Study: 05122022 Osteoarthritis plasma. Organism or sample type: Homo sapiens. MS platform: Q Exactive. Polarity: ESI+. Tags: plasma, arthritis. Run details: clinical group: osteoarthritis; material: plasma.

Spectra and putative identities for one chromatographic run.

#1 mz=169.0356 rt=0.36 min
169.036 [100] C5H5N4O3+ (precursor)
141.041 [29] C4H5N4O2+
126.030 [10] C4H4N3O2+
152.009 [9]
109.065 [4]
98.035 [3] C3H4N3O+
123.081 [2]
70.040 [2]
81.070 [2]
123.055 [1]
111.044 [1]
99.019 [1] C3H3N2O2+
55.030 [1] C2H3N2+
109.028 [1]
Result: Neutral formula C5H4N4O3 ([M+H]+); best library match Uric acid, SMILES O=c1[nH]c(=O)c2[nH]c(=O)[nH]c2[nH]1. Stereochemistry is not determined. Compound class: Imidazopyrimidines.

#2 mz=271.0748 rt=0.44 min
140.017 [100] C6H6NOS+
182.027 [53] C8H8NO2S+
208.043 [29] C10H10NO2S+
166.032 [8] C8H8NOS+
271.074 [6] C11H15N2O4S+ (precursor)
225.069 [5] C10H13N2O2S+
254.048 [5] C11H12NO4S+
152.070 [2]
167.016 [1]
Result: The ion is C11H15N2O4S+. Class: Carboxylic acids and derivatives. (p = 1.00)

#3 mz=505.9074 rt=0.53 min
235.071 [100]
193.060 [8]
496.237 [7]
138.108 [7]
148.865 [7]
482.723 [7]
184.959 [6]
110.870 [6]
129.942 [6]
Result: Unassigned.

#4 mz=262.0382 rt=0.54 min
182.081 [100] C9H12NO3+
108.045 [58] C6H6NO+
140.070 [12] C7H10NO2+
262.037 [10] C9H12NO6S+ (precursor)
216.123 [7]
127.981 [4]
Result: Likely formula C9H11NO6S ([M+H]+, ion C9H12NO6S+). Class: Organic sulfuric acids and derivatives. (p = 0.99).
Possible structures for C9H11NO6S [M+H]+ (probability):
  (4-acetamido-2-methoxyphenyl) hydrogen sulfate, COc1cc(NC(C)=O)ccc1OS(=O)(=O)O 0.44
  COc1ccc(NC(C)=O)cc1OS(=O)(=O)O (in silico) 0.08
  something else 0.48

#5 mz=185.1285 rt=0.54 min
126.091 [100] C7H12NO+
125.107 [22] C7H13N2+
185.129 [19] C9H17N2O2+ (precursor)
143.118 [14] C7H15N2O+
98.060 [9] C5H8NO+
100.076 [7] C5H10NO+
153.054 [2]
167.118 [1]
125.060 [1]
Result: The ion is C9H17N2O2+. (p = 1.00)

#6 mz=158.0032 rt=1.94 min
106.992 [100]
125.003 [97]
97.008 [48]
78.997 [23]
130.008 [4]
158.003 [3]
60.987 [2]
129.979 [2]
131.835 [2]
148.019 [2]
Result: Unknown.

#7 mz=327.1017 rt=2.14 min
208.043 [100] C10H10NO2S+
140.017 [67] C6H6NOS+
182.027 [45] C8H8NO2S+
166.032 [37] C8H8NOS+
285.090 [35] C12H17N2O4S+
144.065 [17] C6H10NO3+
176.038 [16] C6H10NO3S+
89.060 [15] C4H9O2+
108.044 [11] C6H6NO+
257.121 [10]
253.065 [9] C11H13N2O3S+
275.129 [8]
133.087 [8] C6H13O3+
268.063 [7]
Result: Likely formula C14H18N2O5S ([M+H]+, ion C14H19N2O5S+). Class: Carboxylic acids and derivatives. (p = 0.97).
Possible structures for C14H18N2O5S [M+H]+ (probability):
  COC(=O)C(CSc1cc(NC(C)=O)ccc1O)NC(C)=O (in silico) 0.22
  something else 0.78

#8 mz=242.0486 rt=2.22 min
242.048 [100] C10H12NO4S+ (precursor)
224.038 [50] C10H10NO3S+
199.030 [19] C8H9NO3S+•
171.035 [9] C7H9NO2S+•
164.017 [9] C8H6NOS+
178.050 [7] C9H8NO3+
196.043 [7] C9H10NO2S+
138.055 [6] C7H8NO2+
181.019 [5]
214.053 [5] C9H12NO3S+
126.848 [3]
Result: Likely formula C10H11NO4S ([M+H]+, ion C10H12NO4S+). (p = 0.75)

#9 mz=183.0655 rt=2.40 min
123.044 [100] C7H7O2+
95.049 [84] C6H7O+
123.080 [47]
155.071 [25] C8H11O3+
140.047 [22] C7H8O3+•
155.975 [21]
113.964 [17]
137.096 [16]
95.086 [16]
137.964 [10]
183.065 [10] C9H11O4+ (precursor)
177.957 [9]
99.044 [9]
165.091 [9]
Result: Formula C9H10O4, ion [M+H]+. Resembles Syringaldehyde (COc1cc(C=O)cc(OC)c1O) but not peak for peak; possibly an isomer. (Benzenoids > Phenols)

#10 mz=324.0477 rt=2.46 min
210.022 [100] C9H8NO3S+
324.048 [38] C13H14N3O3S2+ (precursor)
115.033 [26] C4H7N2S+
153.001 [10] C7H5O2S+
168.996 [7] C7H5O3S+
182.027 [6] C8H8NO2S+
238.857 [3]
87.993 [3]
Result: Likely formula C13H13N3O3S2 ([M+H]+, ion C13H14N3O3S2+). (p = 0.94)

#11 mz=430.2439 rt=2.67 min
216.123 [100] C10H18NO4+
123.117 [33] C9H15+
159.065 [30] C7H11O4+
115.039 [20] C5H7O3+
81.070 [13] C6H9+
430.244 [11] C21H36NO8+ (precursor)
102.091 [11] C5H12NO+
84.081 [8] C5H10N+
89.060 [8] C4H9O2+
99.044 [4] C5H7O2+
Result: The ion is C21H36NO8+. Class: Carboxylic acids and derivatives. (p = 0.99)

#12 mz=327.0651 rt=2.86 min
224.038 [100] C10H10NO3S+
270.043 [10] C11H12NO5S+
209.014 [8]
163.009 [7]
327.066 [7] C13H15N2O6S+ (precursor)
123.042 [4]
117.842 [3]
Result: Likely formula C13H14N2O6S ([M+H]+, ion C13H15N2O6S+). (p = 0.95)

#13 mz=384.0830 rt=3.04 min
138.055 [100] C7H8NO2+ (*c1nccc(OC)c1OC)
200.038 [76] C8H10NO3S+ (*S(=O)Cc1nccc(OC)c1OC)
153.079 [34]
91.894 [8]
246.176 [6]
168.065 [6]
187.098 [6]
154.090 [5]
70.934 [5]
Result: Pantoprazole, COc1ccnc(CS(=O)c2nc3cc(OC(F)F)ccc3[nH]2)c1OC; C16H15F2N3O4S, [M+H]+. No standard was run. Class: Benzimidazoles. (p = 0.91).
Possible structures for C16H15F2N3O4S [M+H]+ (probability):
  Pantoprazole, COc1ccnc(CS(=O)c2nc3cc(OC(F)F)ccc3[nH]2)c1OC 0.91
  something else 0.09

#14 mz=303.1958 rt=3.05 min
257.190 [100] C18H25O+
239.179 [49] C18H23+
285.185 [37] C19H25O2+
199.148 [31] C15H19+
303.195 [31] C19H27O3+ (precursor)
117.070 [24] C9H9+
227.143 [23] C16H19O+
81.070 [17] C6H9+
159.117 [16] C12H15+
143.086 [13] C11H11+
197.133 [11] C15H17+
95.086 [10] C7H11+
157.101 [9] C12H13+
245.154 [8] C16H21O2+
Result: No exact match. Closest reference: Damsin, C=C1C(=O)OC2C1CCC(C)C1CCC(=O)C12C ([M+H]+ 249.1485), shifted by +54.0470 (+C4H6). So [M+H]+ of C19H26O3. The link is tentative.

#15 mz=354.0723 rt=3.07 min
354.072 [100] C15H14F2N3O3S+ (precursor)
138.055 [82] C7H8NO2+
126.055 [81] C6H8NO2+
170.027 [69] C7H8NO2S+
110.060 [64] C6H8NO+
156.066 [27]
185.052 [26]
321.091 [7]
108.044 [6] C6H6NO+
320.083 [5] C15H12F2N3O3+
139.063 [4]
231.039 [4]
121.052 [3]
319.159 [3]
Result: [M+H]+ of C15H13F2N3O3S. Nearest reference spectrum 4'-O-Demethyl pantoprazole sulfide, COc1c(CSc2nc3ccc(OC(F)F)cc3[nH]2)[nH]ccc1=O; the fit is partial, so an isomer is as likely.

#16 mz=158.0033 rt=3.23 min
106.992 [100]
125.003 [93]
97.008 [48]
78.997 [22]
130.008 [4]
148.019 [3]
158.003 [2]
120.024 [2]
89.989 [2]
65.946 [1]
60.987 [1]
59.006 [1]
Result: Unassigned.

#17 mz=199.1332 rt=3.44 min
199.133 [100] C11H19O3+ (precursor)
73.029 [12] C3H5O2+
95.086 [11] C7H11+
109.101 [10] C8H13+
67.055 [7] C5H7+
155.106 [4] C9H15O2+
119.086 [3] C9H11+
137.097 [3] C9H13O+
93.070 [3] C7H9+
84.960 [3]
125.003 [3]
55.055 [2] C4H7+
85.029 [2] C4H5O2+
71.049 [2] C4H7O+
Result: The ion is C11H19O3+. (p = 0.99)

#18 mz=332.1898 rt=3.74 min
332.189 [100] C16H30NO4S+ (precursor)
290.142 [90] C13H24NO4S+
226.126 [51] C12H20NOS+
272.132 [45] C13H22NO3S+
244.137 [43] C12H22NO2S+
168.138 [31] C10H18NO+
191.089 [30]
273.116 [18] C13H21O4S+
97.011 [16] C5H5S+
209.099 [16]
83.086 [12] C6H11+
132.011 [11] C4H6NO2S+
186.149 [10] C10H20NO2+
227.111 [9] C12H19O2S+
Result: Likely formula C16H29NO4S ([M+H]+, ion C16H30NO4S+). (p = 0.76).
Possible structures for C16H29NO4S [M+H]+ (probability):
  CC(C)OC(=O)C1CSC(CCCCCCCCC(=O)O)N1 (in silico) 0.11
  something else 0.89

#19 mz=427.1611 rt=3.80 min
209.117 [100] C12H17O3+
251.128 [30] C14H19O4+
85.028 [10] C4H5O2+
409.152 [8]
269.138 [7] C14H21O5+
123.041 [6]
398.359 [6]
Result: The ion is C20H27O10+. (p = 0.98)

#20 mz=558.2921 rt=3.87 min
165.091 [100] C10H13O2+
347.222 [98] C21H31O4+
329.211 [50] C21H29O3+
203.107 [45] C13H15O2+
311.201 [19]
205.122 [15] C13H17O2+
177.127 [13] C12H17O+
149.096 [11] C10H13O+
217.122 [9]
191.107 [9] C12H15O2+
175.112 [8] C12H15O+
231.137 [7] C15H19O2+
199.113 [7] C14H15O+
319.192 [7] C19H27O4+
Result: Likely formula C27H40O11 ([M+NH4]+, ion C27H44NO11+). (p = 0.95)

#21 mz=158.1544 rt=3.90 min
158.154 [100] C9H20NO+ (precursor)
102.091 [43] C5H12NO+
57.070 [11] C4H9+
106.992 [7]
125.003 [6]
97.008 [3]
78.997 [1]
116.107 [1]
74.061 [1]
Result: Likely formula C9H19NO ([M+H]+, ion C9H20NO+). (p = 0.95)

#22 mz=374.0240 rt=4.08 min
137.014 [100] C4H6N2NaS+
259.999 [23] C10H7NNaO4S+
374.024 [12] C14H13N3NaO4S2+ (precursor)
206.036 [6]
278.010 [4]
234.019 [3] C9H9NNaO3S+
163.112 [2]
Result: [M+Na]+, C14H13N3O4S2, Cc1cnc(NC(=O)C2=C(O)c3ccccc3S(=O)(=O)N2C)s1, Meloxicam [level 2] Ambiguous: Cc1cnc(NC(=O)C2C(=O)c3ccccc3S(=O)(=O)N2C)s1 fits too. Belongs to Organoheterocyclic compounds > Benzothiazines.

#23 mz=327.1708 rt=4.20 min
164.071 [100] C9H10NO2+
106.065 [44] C7H8N+
132.044 [33] C8H6NO+
176.107 [17] C11H14NO+
327.171 [16] C19H23N2O3+ (precursor)
243.274 [4]
250.171 [4]
182.880 [4]
82.995 [4]
113.921 [3]
Result: Likely formula C19H22N2O3 ([M+H]+, ion C19H23N2O3+). Class: Benzene and substituted derivatives. (p = 0.98).
Possible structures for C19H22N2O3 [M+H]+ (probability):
  COC(=O)Nc1ccc(Cc2ccc(NC(=O)C(C)C)cc2)cc1 0.44
  something else 0.56

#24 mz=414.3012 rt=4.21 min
76.040 [100] C2H6NO2+
414.301 [92] C26H40NO3+ (precursor)
201.164 [60] C15H21+
339.269 [60] C24H35O+
158.081 [55] C7H12NO3+
321.258 [50] C24H33+
215.180 [50] C16H23+
175.148 [42] C13H19+
161.133 [41] C12H17+
147.117 [39] C11H15+
135.117 [34] C10H15+
121.101 [32] C9H13+
149.133 [31] C11H17+
133.101 [30] C10H13+
Result: The ion is C26H40NO3+. Class: Steroids and steroid derivatives. (p = 1.00)

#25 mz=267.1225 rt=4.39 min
107.049 [100] C7H7O+
267.122 [67] C14H19O5+ (precursor)
83.049 [15] C5H7O+
71.050 [13] C4H7O+
95.086 [12] C7H11+
123.081 [8] C8H11O+
101.059 [8] C5H9O2+
209.079 [7]
81.070 [7] C6H9+
55.055 [6] C4H7+
109.065 [6] C7H9O+
261.123 [6]
80.057 [6]
51.925 [5]
Result: The ion is C14H19O5+. (p = 0.99)

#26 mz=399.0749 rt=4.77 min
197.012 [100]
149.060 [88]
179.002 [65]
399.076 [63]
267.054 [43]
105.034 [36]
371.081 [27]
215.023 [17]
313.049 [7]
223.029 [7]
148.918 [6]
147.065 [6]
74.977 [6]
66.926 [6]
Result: Unknown.

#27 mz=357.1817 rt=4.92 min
150.055 [100] C8H8NO2+
164.071 [41] C9H10NO2+
106.065 [29] C7H8N+
132.044 [15] C8H6NO+
313.725 [5]
206.118 [3]
90.977 [2]
280.932 [2]
126.844 [1]
293.154 [1]
313.778 [1]
62.945 [1]
Result: Likely formula C20H24N2O4 ([M+H]+, ion C20H25N2O4+). Class: Benzene and substituted derivatives. (p = 0.91).
Possible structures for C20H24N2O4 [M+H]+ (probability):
  CCCCOC(=O)Nc1ccc(Cc2ccc(NC(=O)OC)cc2)cc1 0.17
  something else 0.83

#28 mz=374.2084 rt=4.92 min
150.055 [100] C8H8NO2+
164.071 [43] C9H10NO2+
106.065 [17] C7H8N+
301.119 [15] C16H17N2O4+
132.045 [10] C8H6NO+
319.130 [5]
206.118 [5] C12H16NO2+
257.128 [2]
219.160 [1]
283.109 [1]
357.181 [1]
191.812 [1]
184.164 [1]
Result: Likely formula C20H24N2O4 ([M+NH4]+, ion C20H28N3O4+). Class: Benzene and substituted derivatives. (p = 0.98).
Possible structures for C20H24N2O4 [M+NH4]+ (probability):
  COC(=O)Nc1ccc(Cc2ccc(NC(=O)OC(C)(C)C)cc2)cc1 (in silico) 0.10
  CCCCOC(=O)Nc1ccc(Cc2ccc(NC(=O)OC)cc2)cc1 0.05
  something else 0.85

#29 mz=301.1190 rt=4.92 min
150.055 [100] C8H8NO2+
106.065 [46] C7H8N+
164.071 [31] C9H10NO2+
132.044 [17] C8H6NO+
296.138 [1]
53.958 [1]
Result: Likely formula C16H16N2O4 ([M+H]+, ion C16H17N2O4+). Class: Benzene and substituted derivatives. (p = 0.99).
Possible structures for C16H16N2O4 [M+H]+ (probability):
  COC(=O)Nc1ccc(Cc2ccc(NC(=O)O)cc2)cc1 (in silico) 0.12
  something else 0.88

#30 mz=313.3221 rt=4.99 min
282.280 [100] C18H36NO+
296.295 [43] C19H38NO+
313.322 [18] C19H41N2O+ (precursor)
268.265 [10] C17H34NO+
58.066 [8] C3H8N+
88.863 [4]
99.083 [4]
95.086 [4]
Result: Likely formula C19H40N2O ([M+H]+, ion C19H41N2O+). (p = 0.99)

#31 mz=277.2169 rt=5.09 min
277.216 [100] C18H29O2+ (precursor)
121.101 [88] C9H13+
135.117 [55] C10H15+
93.070 [39] C7H9+
81.070 [27] C6H9+
107.086 [24] C8H11+
67.055 [23] C5H7+
79.055 [22] C6H7+
95.086 [19] C7H11+
149.133 [12] C11H17+
83.086 [8] C6H11+
109.101 [8] C8H13+
159.117 [8] C12H15+
91.054 [7] C7H7+
Result: The ion is C18H29O2+. (p = 1.00)

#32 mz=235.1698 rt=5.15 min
235.169 [100] C15H23O2+ (precursor)
179.107 [25] C11H15O2+
57.070 [18] C4H9+
123.044 [2] C7H7O2+
175.148 [1]
133.101 [1]
151.950 [1]
77.933 [1]
175.112 [1]
161.054 [1]
107.989 [1]
78.991 [1]
53.036 [1]
Result: The ion is C15H23O2+. May be an in-source fragment. (p = 1.00)

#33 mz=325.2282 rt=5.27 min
325.228 [100] C21H29N2O+ (precursor)
176.107 [46] C11H14NO+
281.165 [31] C18H21N2O+
296.188 [17] C19H24N2O+•
128.076 [2]
181.084 [2]
124.092 [2]
127.840 [2]
81.919 [2]
97.876 [2]
61.989 [2]
57.976 [2]
Result: The ion is C21H29N2O+. (p = 1.00)
